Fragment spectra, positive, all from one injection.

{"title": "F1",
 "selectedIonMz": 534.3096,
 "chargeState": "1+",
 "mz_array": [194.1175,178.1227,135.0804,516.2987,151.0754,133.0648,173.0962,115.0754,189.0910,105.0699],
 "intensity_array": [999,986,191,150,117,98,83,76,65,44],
 "ann": ["C11H16NO2+","C11H16NO+","C9H11O+","C26H46NO7S+ loss of H2O","C9H11O2+","C9H9O+","C12H13O+","C6H11O2+","C12H13O2+","C8H9+"]}
ID: C26H48NO8S+ fits the precursor and fragments; [M+H]+ of C26H47NO8S. Structure not assigned. Retention 319 s.

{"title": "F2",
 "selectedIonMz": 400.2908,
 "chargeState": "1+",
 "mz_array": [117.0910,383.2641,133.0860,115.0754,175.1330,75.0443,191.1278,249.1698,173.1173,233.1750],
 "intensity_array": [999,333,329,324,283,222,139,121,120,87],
 "ann": ["C6H13O2+","C18H39O8+ loss of NH3","C6H13O3+","C6H11O2+","C9H19O3+","C3H7O2+","C9H19O4+","","C9H17O3+",""]}
ID: C18H42NO8+; most likely C18H38O8 as [M+NH4]+. No structure assigned. Retention 322 s.
Structure candidates for C18H38O8 [M+NH4]+, most likely first: CC(CO)OCC(C)OCC(C)OCC(C)OCC(C)OCC(O)CO (in silico): 7%; CC(O)COC(C)COC(C)COC(C)COC(C)COCC(O)CO (in silico): 4%; something else: 89%

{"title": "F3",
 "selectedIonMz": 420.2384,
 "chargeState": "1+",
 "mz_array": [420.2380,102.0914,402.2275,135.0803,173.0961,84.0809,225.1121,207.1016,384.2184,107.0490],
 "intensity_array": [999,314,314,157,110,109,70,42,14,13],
 "ann": ["precursor","C5H12NO+","C23H32NO5+ loss of H2O","C9H11O+","C12H13O+","C5H10N+","C12H17O4+ loss of C11H17NO2","C12H15O3+","C23H30NO4+ loss of 2 H2O","C7H7O+"]}
ID: C23H34NO6+; most likely C23H33NO6 as [M+H]+. No structure assigned. Likely class: Benzene and substituted derivatives. Retention 328 s.

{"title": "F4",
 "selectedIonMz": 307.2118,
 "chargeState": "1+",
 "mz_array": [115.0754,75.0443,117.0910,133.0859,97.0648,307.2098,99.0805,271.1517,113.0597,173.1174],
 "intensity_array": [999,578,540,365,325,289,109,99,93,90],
 "ann": ["C6H11O2+ loss of C9H20O4","C3H7O2+","C6H13O2+ loss of C9H18O4","C6H13O3+ loss of C9H18O3","C6H9O+","precursor","C6H11O+","","C6H9O2+ loss of C9H22O4","C9H17O3+ loss of C6H14O3"]}
ID: Composition C15H31O6+; not identified further. Retention 330 s.

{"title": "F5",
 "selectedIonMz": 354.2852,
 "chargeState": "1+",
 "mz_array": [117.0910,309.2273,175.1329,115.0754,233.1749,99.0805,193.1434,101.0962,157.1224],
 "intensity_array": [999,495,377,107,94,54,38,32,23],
 "ann": ["C6H13O2+","C15H33O6+ loss of C2H7N","C9H19O3+ loss of C8H21NO3","C6H11O2+","","C6H11O+","","",""]}
ID: C17H40NO6+; most likely C17H36O6 as [M+NH4]+. No structure assigned. Likely class: Organooxygen compounds. Retention 331 s.
Structure candidates for C17H36O6 [M+NH4]+, most likely first: CCOCC(C)OCC(C)OCC(C)OCC(C)OCC(C)O: 43%; CCOC(C)COC(C)COC(C)COC(C)COC(C)CO: 11%; CCOCCCOCCCOCCCOCCCOCCCO (in silico): 3%; something else: 43%

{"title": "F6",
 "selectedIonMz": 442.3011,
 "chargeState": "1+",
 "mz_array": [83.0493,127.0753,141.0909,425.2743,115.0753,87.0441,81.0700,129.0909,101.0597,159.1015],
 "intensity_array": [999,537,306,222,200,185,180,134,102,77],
 "ann": ["C5H7O+","C7H11O2+","C8H13O2+","C20H41O9+ loss of NH3","C6H11O2+","C4H7O2+","C6H9+","C7H13O2+","C5H9O2+","C8H15O3+"]}
ID: C20H44NO9+; most likely C20H40O9 as [M+NH4]+. No structure assigned. Retention 333 s.

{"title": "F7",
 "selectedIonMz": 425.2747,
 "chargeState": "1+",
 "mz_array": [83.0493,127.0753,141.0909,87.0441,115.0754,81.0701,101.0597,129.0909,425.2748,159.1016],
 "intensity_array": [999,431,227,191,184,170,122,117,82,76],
 "ann": ["C5H7O+","C7H11O2+","C8H13O2+","C4H7O2+","C6H11O2+","C6H9+","C5H9O2+","C7H13O2+","precursor","C8H15O3+"]}
ID: Tentative composition C20H41O9+. Co-elutes with F6, which gives this ion as a fragment: possibly formed in the source. Retention 335 s.

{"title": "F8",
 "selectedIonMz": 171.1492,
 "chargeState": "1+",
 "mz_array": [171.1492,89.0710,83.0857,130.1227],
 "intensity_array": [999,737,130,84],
 "ann": ["precursor","C3H9N2O+ loss of C6H10","C6H11+ loss of C3H8N2O","C7H16NO+ loss of C2H3N"]}
ID: C9H19N2O+; most likely C9H18N2O as [M+H]+. No structure assigned. Retention 336 s.
Structure candidates for C9H18N2O [M+H]+, most likely first: 3-Cyclohexyl-1,1-dimethylurea, CN(C)C(=O)NC1CCCCC1: 10%; something else: 90%

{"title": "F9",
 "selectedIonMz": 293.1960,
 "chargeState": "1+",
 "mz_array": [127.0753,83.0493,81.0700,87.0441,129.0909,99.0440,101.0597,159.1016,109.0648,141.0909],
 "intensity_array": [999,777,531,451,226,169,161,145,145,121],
 "ann": ["C7H11O2+ loss of C7H18O4","C5H7O+","C6H9+","C4H7O2+","C7H13O2+ loss of C7H16O4","C5H7O2+ loss of C9H22O4","C5H9O2+ loss of C9H20O4","C8H15O3+ loss of C6H14O3","C7H9O+ loss of C7H20O5","C8H13O2+ loss of C6H16O4"]}
ID: C14H29O6+; most likely C14H28O6 as [M+H]+. No structure assigned. Retention 339 s.

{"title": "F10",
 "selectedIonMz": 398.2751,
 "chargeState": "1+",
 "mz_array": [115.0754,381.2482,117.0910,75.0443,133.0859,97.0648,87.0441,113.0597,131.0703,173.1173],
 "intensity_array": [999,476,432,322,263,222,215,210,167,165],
 "ann": ["C6H11O2+","C18H37O8+ loss of NH3","C6H13O2+","C3H7O2+","C6H13O3+","C6H9O+","C4H7O2+","C6H9O2+","C6H11O3+","C9H17O3+"]}
ID: C18H40NO8+; most likely C18H36O8 as [M+NH4]+. No structure assigned. Retention 341 s.

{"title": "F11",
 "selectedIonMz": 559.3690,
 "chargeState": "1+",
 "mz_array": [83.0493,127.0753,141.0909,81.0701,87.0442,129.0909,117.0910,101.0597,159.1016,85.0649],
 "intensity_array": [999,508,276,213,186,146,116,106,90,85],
 "ann": ["C5H7O+","C7H11O2+","C8H13O2+","C6H9+","C4H7O2+","C7H13O2+","C6H13O2+","C5H9O2+","C8H15O3+","C5H9O+"]}
ID: Composition C26H55O12+; not identified further. Another ion of the same compound would help confirm this. Retention 348 s.

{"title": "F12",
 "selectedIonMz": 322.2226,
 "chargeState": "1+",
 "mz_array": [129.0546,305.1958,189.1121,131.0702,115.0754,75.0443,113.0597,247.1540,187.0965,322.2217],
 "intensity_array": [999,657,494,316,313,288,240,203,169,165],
 "ann": ["C6H9O3+ loss of C9H23NO3","C15H29O6+ loss of NH3","C9H17O4+ loss of C6H15NO2","C6H11O3+ loss of C9H21NO3","C6H11O2+","C3H7O2+","C6H9O2+","C12H23O5+ loss of C3H9NO","","precursor"]}
ID: C15H32NO6+; most likely C15H28O6 as [M+NH4]+. No structure assigned. Retention 348 s.

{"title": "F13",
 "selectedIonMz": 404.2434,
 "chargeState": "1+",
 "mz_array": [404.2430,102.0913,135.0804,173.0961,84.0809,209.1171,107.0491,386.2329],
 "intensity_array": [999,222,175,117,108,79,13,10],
 "ann": ["precursor","C5H12NO+","C9H11O+","C12H13O+","C5H10N+","C12H17O3+ loss of C11H17NO2","C7H7O+","C23H32NO4+ loss of H2O"]}
ID: C23H34NO5+; most likely C23H33NO5 as [M+H]+. No structure assigned. Likely class: Benzene and substituted derivatives. Retention 349 s.
Structure candidates for C23H33NO5 [M+H]+, most likely first: CN(C)CC(O)COc1ccc(C(C)(C)c2ccc(OCC(O)CO)cc2)cc1 (in silico): 10%; CCNCC(O)COc1ccc(C(C)(C)c2ccc(OCC(O)CO)cc2)cc1 (in silico): 9%; something else: 81%

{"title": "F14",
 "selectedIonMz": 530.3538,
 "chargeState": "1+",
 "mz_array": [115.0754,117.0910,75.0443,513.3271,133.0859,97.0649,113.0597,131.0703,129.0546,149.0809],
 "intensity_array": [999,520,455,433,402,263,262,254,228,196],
 "ann": ["C6H11O2+","C6H13O2+","C3H7O2+","C24H49O11+ loss of NH3","C6H13O3+","C6H9O+","C6H9O2+","C6H11O3+","C6H9O3+","C6H13O4+"]}
ID: C24H52NO11+; most likely C24H48O11 as [M+NH4]+. No structure assigned. Retention 354 s.

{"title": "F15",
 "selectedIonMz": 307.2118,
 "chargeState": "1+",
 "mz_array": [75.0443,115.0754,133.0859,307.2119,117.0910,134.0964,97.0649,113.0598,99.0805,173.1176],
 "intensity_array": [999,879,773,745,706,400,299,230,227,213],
 "ann": ["C3H7O2+","C6H11O2+ loss of C9H20O4","C6H13O3+ loss of C9H18O3","precursor","C6H13O2+ loss of C9H18O4","","C6H9O+","C6H9O2+ loss of C9H22O4","C6H11O+","C9H17O3+ loss of C6H14O3"]}
ID: Composition C15H31O6+; not identified further. Retention 354 s.

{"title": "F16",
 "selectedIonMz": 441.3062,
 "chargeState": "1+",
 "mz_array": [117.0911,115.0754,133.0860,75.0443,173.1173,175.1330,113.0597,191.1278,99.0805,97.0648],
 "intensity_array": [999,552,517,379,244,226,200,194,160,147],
 "ann": ["C6H13O2+","C6H11O2+","C6H13O3+","C3H7O2+","C9H17O3+","C9H19O3+","C6H9O2+","C9H19O4+","C6H11O+","C6H9O+"]}
ID: C21H45O9+; most likely C21H44O9 as [M+H]+. No structure assigned. Likely class: Organooxygen compounds. Retention 355 s.

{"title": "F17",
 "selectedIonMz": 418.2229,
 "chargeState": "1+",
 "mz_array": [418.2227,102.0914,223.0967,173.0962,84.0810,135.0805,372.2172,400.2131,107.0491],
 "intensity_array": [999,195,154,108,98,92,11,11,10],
 "ann": ["precursor","C5H12NO+","C12H15O4+ loss of C11H17NO2","C12H13O+","C5H10N+","C9H11O+","C22H30NO4+ loss of CH2O2","C23H30NO5+ loss of H2O","C7H7O+"]}
ID: Composition C23H32NO6+; not identified further. Likely class: Benzene and substituted derivatives. Retention 357 s.

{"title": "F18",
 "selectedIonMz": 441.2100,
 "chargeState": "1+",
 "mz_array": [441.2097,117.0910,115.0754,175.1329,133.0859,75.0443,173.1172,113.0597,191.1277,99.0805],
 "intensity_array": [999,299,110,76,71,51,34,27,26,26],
 "ann": ["precursor","C6H13O2+","C6H11O2+","C9H19O3+","C6H13O3+","C3H7O2+","C9H17O3+","C6H9O2+","C9H19O4+","C6H11O+"]}
ID: C20H34NaO9+; most likely C20H34O9 as [M+Na]+. No structure assigned. Another ion of the same compound would help confirm this. Retention 360 s.

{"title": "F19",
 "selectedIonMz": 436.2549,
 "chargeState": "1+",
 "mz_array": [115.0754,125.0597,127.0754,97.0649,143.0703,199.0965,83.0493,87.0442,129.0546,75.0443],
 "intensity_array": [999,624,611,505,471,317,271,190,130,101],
 "ann": ["C6H11O2+","C7H9O2+","C7H11O2+","C6H9O+","C7H11O3+","C10H15O4+","C5H7O+","C4H7O2+","C6H9O3+","C3H7O2+"]}
ID: C20H38NO9+; most likely C20H34O9 as [M+NH4]+. No structure assigned. Retention 363 s.

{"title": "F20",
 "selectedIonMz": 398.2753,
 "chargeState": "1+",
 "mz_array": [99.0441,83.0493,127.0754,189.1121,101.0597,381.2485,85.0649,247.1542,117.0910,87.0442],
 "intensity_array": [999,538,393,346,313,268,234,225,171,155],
 "ann": ["C5H7O2+","C5H7O+","C7H11O2+","C9H17O4+","C5H9O2+","C18H37O8+ loss of NH3","C5H9O+","","C6H13O2+","C4H7O2+"]}
ID: C18H40NO8+; most likely C18H36O8 as [M+NH4]+. No structure assigned. Retention 364 s.

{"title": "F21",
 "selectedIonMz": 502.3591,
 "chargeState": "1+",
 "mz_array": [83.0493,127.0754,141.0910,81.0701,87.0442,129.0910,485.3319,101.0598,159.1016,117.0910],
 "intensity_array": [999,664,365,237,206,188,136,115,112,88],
 "ann": ["C5H7O+","C7H11O2+","C8H13O2+","C6H9+","C4H7O2+","C7H13O2+","C23H49O10+ loss of NH3","C5H9O2+","C8H15O3+","C6H13O2+"]}
ID: C23H52NO10+; most likely C23H48O10 as [M+NH4]+. No structure assigned. Retention 364 s.

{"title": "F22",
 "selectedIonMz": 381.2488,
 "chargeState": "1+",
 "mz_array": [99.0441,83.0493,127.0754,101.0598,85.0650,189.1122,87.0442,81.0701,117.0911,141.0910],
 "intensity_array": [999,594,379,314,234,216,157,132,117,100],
 "ann": ["C5H7O2+","C5H7O+","C7H11O2+","C5H9O2+","C5H9O+","C9H17O4+ loss of C9H20O4","C4H7O2+","C6H9+","C6H13O2+","C8H13O2+"]}
ID: C18H37O8+; most likely C18H36O8 as [M+H]+. No structure assigned. Retention 365 s.

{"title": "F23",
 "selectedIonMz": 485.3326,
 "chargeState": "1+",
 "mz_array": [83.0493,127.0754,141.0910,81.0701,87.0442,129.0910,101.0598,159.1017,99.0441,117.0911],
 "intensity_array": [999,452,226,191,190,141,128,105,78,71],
 "ann": ["C5H7O+","C7H11O2+","C8H13O2+","C6H9+","C4H7O2+","C7H13O2+","C5H9O2+","C8H15O3+","C5H7O2+","C6H13O2+"]}
ID: C23H49O10+; most likely C23H48O10 as [M+H]+. No structure assigned. Likely class: Organooxygen compounds. Retention 371 s.

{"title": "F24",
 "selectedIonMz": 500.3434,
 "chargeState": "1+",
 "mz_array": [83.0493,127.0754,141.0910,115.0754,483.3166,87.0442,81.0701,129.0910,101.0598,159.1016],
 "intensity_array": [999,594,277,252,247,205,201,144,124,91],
 "ann": ["C5H7O+","C7H11O2+","C8H13O2+","C6H11O2+","C23H47O10+ loss of NH3","C4H7O2+","C6H9+","C7H13O2+","C5H9O2+","C8H15O3+"]}
ID: C23H50NO10+; most likely C23H46O10 as [M+NH4]+. No structure assigned. Retention 376 s.

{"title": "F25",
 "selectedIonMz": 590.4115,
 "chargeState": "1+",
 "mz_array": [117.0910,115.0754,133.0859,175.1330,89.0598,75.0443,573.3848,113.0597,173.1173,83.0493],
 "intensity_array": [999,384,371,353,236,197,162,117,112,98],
 "ann": ["C6H13O2+","C6H11O2+","C6H13O3+","C9H19O3+","C4H9O2+","C3H7O2+","C27H57O12+ loss of NH3","C6H9O2+","C9H17O3+","C5H7O+"]}
ID: C27H60NO12+; most likely C27H56O12 as [M+NH4]+. No structure assigned. Retention 377 s.

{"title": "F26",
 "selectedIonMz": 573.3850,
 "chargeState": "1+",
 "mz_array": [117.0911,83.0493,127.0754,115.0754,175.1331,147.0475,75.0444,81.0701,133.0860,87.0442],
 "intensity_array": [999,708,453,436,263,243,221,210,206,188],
 "ann": ["C6H13O2+","C5H7O+","C7H11O2+","C6H11O2+","C9H19O3+","","C3H7O2+","C6H9+","C6H13O3+","C4H7O2+"]}
ID: Composition C27H57O12+; not identified further. Another ion of the same compound would help confirm this. Retention 384 s.

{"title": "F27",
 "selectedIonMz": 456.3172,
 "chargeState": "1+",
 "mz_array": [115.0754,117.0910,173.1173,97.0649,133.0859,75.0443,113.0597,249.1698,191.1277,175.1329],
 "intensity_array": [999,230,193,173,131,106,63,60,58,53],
 "ann": ["C6H11O2+","C6H13O2+","C9H17O3+","C6H9O+","C6H13O3+","C3H7O2+","C6H9O2+","C12H25O5+","C9H19O4+","C9H19O3+"]}
ID: C21H46NO9+; most likely C21H42O9 as [M+NH4]+. No structure assigned. Retention 389 s.

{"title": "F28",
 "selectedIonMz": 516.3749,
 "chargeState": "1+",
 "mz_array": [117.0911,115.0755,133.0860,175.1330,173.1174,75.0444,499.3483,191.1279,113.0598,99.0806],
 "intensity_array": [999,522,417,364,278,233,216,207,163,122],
 "ann": ["C6H13O2+","C6H11O2+","C6H13O3+","C9H19O3+","C9H17O3+","C3H7O2+","C24H51O10+ loss of NH3","C9H19O4+","C6H9O2+","C6H11O+"]}
ID: C24H54NO10+; most likely C24H50O10 as [M+NH4]+. No structure assigned. Retention 393 s.

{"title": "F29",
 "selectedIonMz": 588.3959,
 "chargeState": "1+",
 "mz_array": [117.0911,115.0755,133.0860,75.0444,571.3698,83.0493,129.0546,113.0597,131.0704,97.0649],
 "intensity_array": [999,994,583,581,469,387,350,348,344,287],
 "ann": ["C6H13O2+","C6H11O2+","C6H13O3+","C3H7O2+","C27H55O12+ loss of NH3","C5H7O+","C6H9O3+","C6H9O2+","C6H11O3+","C6H9O+"]}
ID: C27H58NO12+; most likely C27H54O12 as [M+NH4]+. No structure assigned. Retention 395 s.

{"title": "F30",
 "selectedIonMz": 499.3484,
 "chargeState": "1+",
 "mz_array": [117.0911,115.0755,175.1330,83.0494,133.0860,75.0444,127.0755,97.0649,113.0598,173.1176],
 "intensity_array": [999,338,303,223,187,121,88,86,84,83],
 "ann": ["C6H13O2+","C6H11O2+","C9H19O3+","C5H7O+","C6H13O3+","C3H7O2+","C7H11O2+","C6H9O+","C6H9O2+","C9H17O3+"]}
ID: Composition C24H51O10+; not identified further. Retention 397 s.

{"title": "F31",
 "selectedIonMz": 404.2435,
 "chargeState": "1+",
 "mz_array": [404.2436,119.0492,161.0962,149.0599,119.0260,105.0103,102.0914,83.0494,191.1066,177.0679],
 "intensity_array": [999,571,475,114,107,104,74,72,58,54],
 "ann": ["precursor","C8H7O+","C11H13O+","C9H9O2+","","","C5H12NO+","C5H7O+","C12H15O2+",""]}
ID: C23H34NO5+; most likely C23H33NO5 as [M+H]+. No structure assigned. Retention 398 s.
Structure candidates for C23H33NO5 [M+H]+, most likely first: CN(C)CC(O)COc1ccc(C(C)(C)c2ccc(OCC(O)CO)cc2)cc1 (in silico): 9%; CCNCC(O)COc1ccc(C(C)(C)c2ccc(OCC(O)CO)cc2)cc1 (in silico): 4%; something else: 87%

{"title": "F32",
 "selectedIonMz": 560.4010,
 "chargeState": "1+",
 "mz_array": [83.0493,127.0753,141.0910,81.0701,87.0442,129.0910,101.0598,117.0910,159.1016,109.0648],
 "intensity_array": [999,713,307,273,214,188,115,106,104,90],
 "ann": ["C5H7O+","C7H11O2+","C8H13O2+","C6H9+","C4H7O2+","C7H13O2+","C5H9O2+","C6H13O2+","C8H15O3+","C7H9O+"]}
ID: C26H58NO11+; most likely C26H54O11 as [M+NH4]+. No structure assigned. Retention 400 s.

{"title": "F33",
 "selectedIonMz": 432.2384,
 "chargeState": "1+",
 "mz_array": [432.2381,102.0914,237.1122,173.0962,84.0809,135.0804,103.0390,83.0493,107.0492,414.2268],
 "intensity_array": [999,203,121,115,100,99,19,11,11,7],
 "ann": ["precursor","C5H12NO+","C13H17O4+ loss of C11H17NO2","C12H13O+","C5H10N+","C9H11O+","C4H7O3+","C5H7O+","C7H7O+",""]}
ID: C24H34NO6+; most likely C24H33NO6 as [M+H]+. No structure assigned. Likely class: Benzene and substituted derivatives. Retention 402 s.

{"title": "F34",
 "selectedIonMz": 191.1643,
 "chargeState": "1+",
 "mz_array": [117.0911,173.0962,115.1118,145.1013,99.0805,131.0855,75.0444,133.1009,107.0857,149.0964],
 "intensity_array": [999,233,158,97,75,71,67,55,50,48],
 "ann": ["C6H13O2+ loss of C4H10O","","C7H15O+ loss of C3H8O2","","C6H11O+ loss of C4H12O2","","C3H7O2+ loss of C7H16O","","C8H11+ loss of C2H12O3",""]}
ID: C10H23O3+; most likely C10H22O3 as [M+H]+. No structure assigned. Retention 405 s.

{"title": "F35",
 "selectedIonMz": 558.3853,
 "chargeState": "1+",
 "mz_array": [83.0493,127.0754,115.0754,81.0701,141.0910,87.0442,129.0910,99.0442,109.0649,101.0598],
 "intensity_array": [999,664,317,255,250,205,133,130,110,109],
 "ann": ["C5H7O+","C7H11O2+","C6H11O2+","C6H9+","C8H13O2+","C4H7O2+","C7H13O2+","C5H7O2+","C7H9O+","C5H9O2+"]}
ID: C26H56NO11+; most likely C26H52O11 as [M+NH4]+. No structure assigned. Retention 407 s.

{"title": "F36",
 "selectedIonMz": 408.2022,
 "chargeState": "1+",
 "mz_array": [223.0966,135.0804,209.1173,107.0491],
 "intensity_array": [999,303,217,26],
 "ann": ["C12H15O4+ loss of C9H15NO3","C9H11O+","C12H17O3+ loss of C9H13NO4",""]}
ID: C21H30NO7+; most likely C21H26O7 as [M+NH4]+. No structure assigned. Likely class: Benzene and substituted derivatives. Retention 408 s.
Structure candidates for C21H26O7 [M+NH4]+, most likely first: CC(C)(c1ccc(OCC(O)CO)cc1)c1ccc(OCC(O)C(=O)O)cc1 (in silico): 23%; something else: 77%

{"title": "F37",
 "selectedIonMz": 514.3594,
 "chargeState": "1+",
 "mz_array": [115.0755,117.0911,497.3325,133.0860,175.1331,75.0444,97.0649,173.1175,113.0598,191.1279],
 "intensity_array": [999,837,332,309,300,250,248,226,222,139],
 "ann": ["C6H11O2+","C6H13O2+","C24H49O10+ loss of NH3","C6H13O3+","C9H19O3+","C3H7O2+","C6H9O+","C9H17O3+","C6H9O2+","C9H19O4+"]}
ID: C24H52NO10+; most likely C24H48O10 as [M+NH4]+. No structure assigned. Retention 409 s.

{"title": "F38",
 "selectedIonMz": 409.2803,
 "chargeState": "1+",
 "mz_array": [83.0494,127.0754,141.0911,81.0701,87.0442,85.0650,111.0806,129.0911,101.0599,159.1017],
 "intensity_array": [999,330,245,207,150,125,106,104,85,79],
 "ann": ["C5H7O+","C7H11O2+","C8H13O2+","C6H9+","C4H7O2+","C5H9O+","C7H11O+","C7H13O2+","C5H9O2+","C8H15O3+"]}
ID: C20H41O8+; most likely C20H40O8 as [M+H]+. No structure assigned. Likely class: Organooxygen compounds. Retention 412 s.

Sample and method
Source given for the study: environmental samples
Acquired on: Q Exactive
Study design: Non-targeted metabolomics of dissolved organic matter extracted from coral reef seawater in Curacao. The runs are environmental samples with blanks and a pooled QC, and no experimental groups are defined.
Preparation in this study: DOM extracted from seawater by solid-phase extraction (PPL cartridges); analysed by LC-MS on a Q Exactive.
Setting: coral reef
Extract: solid-phase extraction (PPL)
Material: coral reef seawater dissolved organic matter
Method: Q Exactive LC-MS
Data set: DOM - Curacao Coral Reef
MassIVE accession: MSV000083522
